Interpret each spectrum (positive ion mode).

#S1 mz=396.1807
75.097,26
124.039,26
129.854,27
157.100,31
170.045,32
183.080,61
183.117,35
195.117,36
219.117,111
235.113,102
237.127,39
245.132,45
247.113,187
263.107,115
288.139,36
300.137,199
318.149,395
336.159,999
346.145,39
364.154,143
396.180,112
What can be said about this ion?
Ion formula C23H26NO5+; adduct and structure open. Estimated probability 1.00. tR 13.6 min.
Assigned peaks: 183.080: C13H11O+; 219.117: C17H15+; 235.113: C17H15O+; 245.132: C19H17+; 247.113: C18H15O+; 263.107: C18H15O2+; 300.137: C21H18NO+ (loss of C2H8O4); 318.149: C21H20NO2+ (loss of C2H6O3); 336.159: C21H22NO3+ (loss of C2H4O2); 364.154: C22H22NO4+ (loss of CH4O); 396.180: C23H26NO5+ precursor

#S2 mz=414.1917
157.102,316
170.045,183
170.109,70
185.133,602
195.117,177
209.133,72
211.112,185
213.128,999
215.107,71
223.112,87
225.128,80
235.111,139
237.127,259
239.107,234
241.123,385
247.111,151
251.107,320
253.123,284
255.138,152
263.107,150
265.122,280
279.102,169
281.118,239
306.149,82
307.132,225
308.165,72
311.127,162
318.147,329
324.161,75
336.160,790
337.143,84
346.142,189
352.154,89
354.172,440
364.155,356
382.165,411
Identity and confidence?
Ion formula C23H28NO6+; adduct and structure open. Estimated probability 1.00. tR 13.7 min.
Assigned peaks: 157.102: C12H13+; 170.045: C7H8NO4+; 185.133: C14H17+; 195.117: C15H15+; 209.133: C16H17+; 211.112: C15H15O+; 213.128: C15H17O+; 215.107: C14H15O2+; 223.112: C16H15O+; 225.128: C16H17O+; 235.111: C17H15O+; 237.127: C17H17O+; 239.107: C16H15O2+; 241.123: C16H17O2+; 247.111: C18H15O+; 251.107: C17H15O2+; 253.123: C17H17O2+; 255.138: C17H19O2+; 263.107: C18H15O2+; 265.122: C18H17O2+; 279.102: C18H15O3+; 281.118: C18H17O3+; 306.149: C20H20NO2+; 307.132: C20H19O3+; 308.165: C20H22NO2+; 311.127: C19H19O4+; 318.147: C18H22O5+•; 324.161: C20H22NO3+ (loss of C3H6O3); 336.160: C21H22NO3+ (loss of C2H6O3); 337.143: C21H21O4+ (loss of C2H7NO2); 346.142: C22H20NO3+ (loss of CH8O3); 352.154: C21H22NO4+ (loss of C2H6O2); 354.172: C21H24NO4+ (loss of C2H4O2); 364.155: C22H22NO4+ (loss of CH6O2); 382.165: C22H24NO5+ (loss of CH4O)

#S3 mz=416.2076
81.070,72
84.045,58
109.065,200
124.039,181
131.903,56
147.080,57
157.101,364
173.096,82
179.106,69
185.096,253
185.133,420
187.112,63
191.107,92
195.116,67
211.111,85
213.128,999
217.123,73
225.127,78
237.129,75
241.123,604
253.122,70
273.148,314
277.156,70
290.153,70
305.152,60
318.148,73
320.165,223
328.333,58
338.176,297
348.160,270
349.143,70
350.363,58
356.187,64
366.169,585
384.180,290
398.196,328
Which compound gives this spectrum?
Ion formula C23H30NO6+; adduct and structure open. Likely class: Prenol lipids. Estimated probability 1.00. tR 14.1 min.
Assigned peaks: 81.070: C6H9+; 84.045: C4H6NO+; 109.065: C7H9O+; 124.039: C6H6NO2+; 147.080: C10H11O+; 157.101: C12H13+; 173.096: C12H13O+; 185.096: C13H13O+; 185.133: C14H17+; 187.112: C13H15O+; 191.107: C12H15O2+; 211.111: C15H15O+; 213.128: C15H17O+; 217.123: C14H17O2+; 225.127: C16H17O+; 237.129: C17H17O+; 241.123: C16H17O2+; 253.122: C17H17O2+; 273.148: C17H21O3+; 290.153: C20H20NO+; 318.148: C21H20NO2+ (loss of C2H10O4); 320.165: C21H22NO2+ (loss of C2H8O4); 338.176: C21H24NO3+ (loss of C2H6O3); 348.160: C22H22NO3+ (loss of CH8O3); 349.143: C22H21O4+ (loss of CH9NO2); 356.187: C21H26NO4+ (loss of C2H4O2); 366.169: C22H24NO4+ (loss of CH6O2); 384.180: C22H26NO5+ (loss of CH4O); 398.196: C23H28NO5+ (loss of H2O)

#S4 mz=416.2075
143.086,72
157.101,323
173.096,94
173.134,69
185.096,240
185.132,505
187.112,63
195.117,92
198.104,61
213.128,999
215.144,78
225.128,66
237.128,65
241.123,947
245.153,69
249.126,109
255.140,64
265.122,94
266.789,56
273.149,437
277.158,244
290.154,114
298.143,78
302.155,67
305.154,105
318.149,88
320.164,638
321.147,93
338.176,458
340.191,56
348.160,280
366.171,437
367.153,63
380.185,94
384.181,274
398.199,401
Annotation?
Ion formula C23H30NO6+; adduct and structure open. Likely class: Prenol lipids. Estimated probability 1.00. tR 14.1 min.
Assigned peaks: 143.086: C11H11+; 157.101: C12H13+; 173.096: C12H13O+; 185.096: C13H13O+; 185.132: C14H17+; 187.112: C13H15O+; 195.117: C15H15+; 213.128: C15H17O+; 215.144: C15H19O+; 225.128: C16H17O+; 237.128: C17H17O+; 241.123: C16H17O2+; 249.126: C18H17O+; 265.122: C18H17O2+; 273.149: C17H21O3+; 277.158: C20H21O+; 290.154: C20H20NO+; 298.143: C18H20NO3+; 302.155: C21H20NO+; 305.154: C21H21O2+; 318.149: C21H20NO2+ (loss of C2H10O4); 320.164: C21H22NO2+ (loss of C2H8O4); 321.147: C21H21O3+ (loss of C2H9NO3); 338.176: C21H24NO3+ (loss of C2H6O3); 340.191: C21H26NO3+ (loss of C2H4O3); 348.160: C22H22NO3+ (loss of CH8O3); 366.171: C22H24NO4+ (loss of CH6O2); 367.153: C22H23O5+ (loss of CH7NO); 380.185: C23H26NO4+ (loss of 2 H2O); 384.181: C22H26NO5+ (loss of CH4O)

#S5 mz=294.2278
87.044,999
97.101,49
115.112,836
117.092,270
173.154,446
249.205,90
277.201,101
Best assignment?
Ion formula C14H32NO5+; adduct and structure open. Estimated probability 0.99. tR 14.2 min.
Assigned peaks: 87.044: C4H7O2+; 97.101: C7H13+; 115.112: C7H15O+; 117.092: C6H13O2+; 173.154: C10H21O2+; 277.201: C14H29O5+ (loss of NH3)

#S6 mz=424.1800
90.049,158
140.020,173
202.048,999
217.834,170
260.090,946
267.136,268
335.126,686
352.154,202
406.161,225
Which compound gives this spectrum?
Unknown. tR 14.3 min.

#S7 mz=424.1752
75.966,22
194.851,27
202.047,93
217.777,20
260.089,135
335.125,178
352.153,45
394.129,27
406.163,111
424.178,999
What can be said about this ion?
Unknown. tR 14.3 min.

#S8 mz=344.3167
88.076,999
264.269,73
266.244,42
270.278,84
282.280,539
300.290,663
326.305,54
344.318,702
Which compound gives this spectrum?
C20H42NO3+; most likely C20H41NO3 as [M+H]+. No structure assigned. Estimated probability 0.71. tR 15.9 min.
Assigned peaks: 88.076: C4H10NO+; 264.269: C18H34N+ (loss of C2H8O3); 270.278: C17H36NO+ (loss of C3H6O2); 282.280: C18H36NO+ (loss of C2H6O2); 300.290: C18H38NO2+ (loss of C2H4O); 326.305: C20H40NO2+ (loss of H2O); 344.318: C20H42NO3+ precursor

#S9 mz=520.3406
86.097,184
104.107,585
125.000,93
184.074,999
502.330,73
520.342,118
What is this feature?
Level 3: LPC 18:2 | C26H50NO7P | [M+H]+. Double-bond position and branching are not determined. tR 16.0 min.
Assigned peaks: 86.097: C5H12N+; 104.107: C5H14NO+; 125.000: C2H6O4P+; 184.074: C5H15NO4P+; 502.330: C26H49NO6P+ (loss of H2O); 520.342: C26H51NO7P+ precursor

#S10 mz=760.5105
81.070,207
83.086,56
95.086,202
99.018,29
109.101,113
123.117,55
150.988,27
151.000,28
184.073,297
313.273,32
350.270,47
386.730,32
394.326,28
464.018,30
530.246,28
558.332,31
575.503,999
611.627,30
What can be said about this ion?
Lipid: PS 34:2 (C40H74NO10P, [M+H]+). tR 16.1 min.
Assigned peaks: 81.070: C6H9+; 83.086: C6H11+; 95.086: C7H11+; 109.101: C8H13+; 123.117: C9H15+; 350.270: C21H36NO3+; 575.503: C37H67O4+

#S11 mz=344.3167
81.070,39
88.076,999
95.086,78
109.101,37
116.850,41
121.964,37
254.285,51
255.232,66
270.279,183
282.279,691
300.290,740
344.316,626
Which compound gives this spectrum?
Ion formula C20H42NO3+; adduct and structure open. Estimated probability 0.99. tR 16.1 min.
Assigned peaks: 88.076: C4H10NO+; 95.086: C7H11+; 254.285: C17H36N+ (loss of C3H6O3); 255.232: C16H31O2+ (loss of C4H11NO); 270.279: C17H36NO+ (loss of C3H6O2); 282.279: C18H36NO+ (loss of C2H6O2); 300.290: C18H38NO2+ (loss of C2H4O); 344.316: C20H42NO3+ precursor

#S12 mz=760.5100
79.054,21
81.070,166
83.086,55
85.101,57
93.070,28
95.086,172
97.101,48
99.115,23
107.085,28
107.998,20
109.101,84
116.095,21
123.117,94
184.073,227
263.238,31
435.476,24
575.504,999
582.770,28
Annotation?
Level 3: PS 34:2 | C40H74NO10P | [M+H]+. tR 16.2 min.
Assigned peaks: 81.070: C6H9+; 83.086: C6H11+; 85.101: C6H13+; 95.086: C7H11+; 97.101: C7H13+; 109.101: C8H13+; 123.117: C9H15+; 575.504: C37H67O4+

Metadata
Source: Fusarium culmorum
MS platform: Q-Exactive
Preparation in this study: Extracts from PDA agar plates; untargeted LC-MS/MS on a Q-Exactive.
Medium: PDA agar
Treatment: monoculture
Dataset: Fusarium - Serratia Interaction
Tags: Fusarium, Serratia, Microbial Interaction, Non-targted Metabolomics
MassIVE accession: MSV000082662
